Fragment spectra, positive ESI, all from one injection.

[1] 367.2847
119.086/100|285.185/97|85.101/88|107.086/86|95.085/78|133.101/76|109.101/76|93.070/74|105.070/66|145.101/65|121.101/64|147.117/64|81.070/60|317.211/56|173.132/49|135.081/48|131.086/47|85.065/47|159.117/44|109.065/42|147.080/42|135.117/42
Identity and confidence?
C22H39O4+; most likely C22H38O4 as [M+H]+. No structure assigned. Observed at 10.2 min.
Peak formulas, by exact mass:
- 81.070 C6H9+
- 85.065 C5H9O+
- 85.101 C6H13+
- 93.070 C7H9+
- 95.085 C7H11+
- 105.070 C8H9+
- 107.086 C8H11+
- 109.065 C7H9O+
- 109.101 C8H13+
- 119.086 C9H11+
- 121.101 C9H13+
- 131.086 C10H11+
- 135.081 C9H11O+
- 135.117 C10H15+
- 147.080 C10H11O+
- 147.117 C11H15+
- 159.117 C12H15+
- 173.132 C13H17+

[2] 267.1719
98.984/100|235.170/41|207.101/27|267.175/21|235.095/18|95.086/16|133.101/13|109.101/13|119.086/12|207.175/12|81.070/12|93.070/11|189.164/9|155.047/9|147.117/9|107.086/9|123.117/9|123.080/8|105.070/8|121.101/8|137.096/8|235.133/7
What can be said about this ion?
C12H28O4P+; most likely C12H27O4P as [M+H]+. No structure assigned. Observed at 10.3 min.
Peak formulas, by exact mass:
- 81.070 C6H9+
- 93.070 C7H9+
- 95.086 C7H11+
- 98.984 H4O4P+
- 105.070 C8H9+
- 107.086 C8H11+
- 109.101 C8H13+
- 119.086 C9H11+
- 121.101 C9H13+
- 123.080 C8H11O+
- 123.117 C9H15+
- 137.096 C9H13O+
- 147.117 C11H15+
- 155.047 C4H12O4P+
- 267.175 precursor

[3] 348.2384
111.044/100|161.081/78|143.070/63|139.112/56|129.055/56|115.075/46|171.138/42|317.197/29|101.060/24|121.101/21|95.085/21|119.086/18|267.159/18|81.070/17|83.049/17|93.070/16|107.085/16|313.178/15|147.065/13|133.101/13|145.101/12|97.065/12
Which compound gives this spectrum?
C17H34NO6+; most likely C17H30O6 as [M+NH4]+. No structure assigned. Class: Fatty Acyls. Observed at 10.2 min.
Peak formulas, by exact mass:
- 81.070 C6H9+
- 83.049 C5H7O+
- 93.070 C7H9+
- 95.085 C7H11+
- 97.065 C6H9O+
- 101.060 C5H9O2+
- 107.085 C8H11+
- 111.044 C6H7O2+
- 115.075 C6H11O2+
- 119.086 C9H11+
- 121.101 C9H13+
- 129.055 C6H9O3+
- 139.112 C9H15O+
- 143.070 C7H11O3+
- 147.065 C6H11O4+
- 161.081 C7H13O4+
- 171.138 C10H19O2+
- 267.159 C15H23O4+ (C2H11NO2 lost)
- 317.197 C16H29O6+ (CH5N lost)

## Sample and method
Source given for the study: environmental samples
Instrument: Q Exactive
Method: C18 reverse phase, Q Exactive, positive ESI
Extract: solid phase extraction (PPL), methanol
Material: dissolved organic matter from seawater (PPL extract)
Title: Lab ETNP 2017 and 2018
Accession: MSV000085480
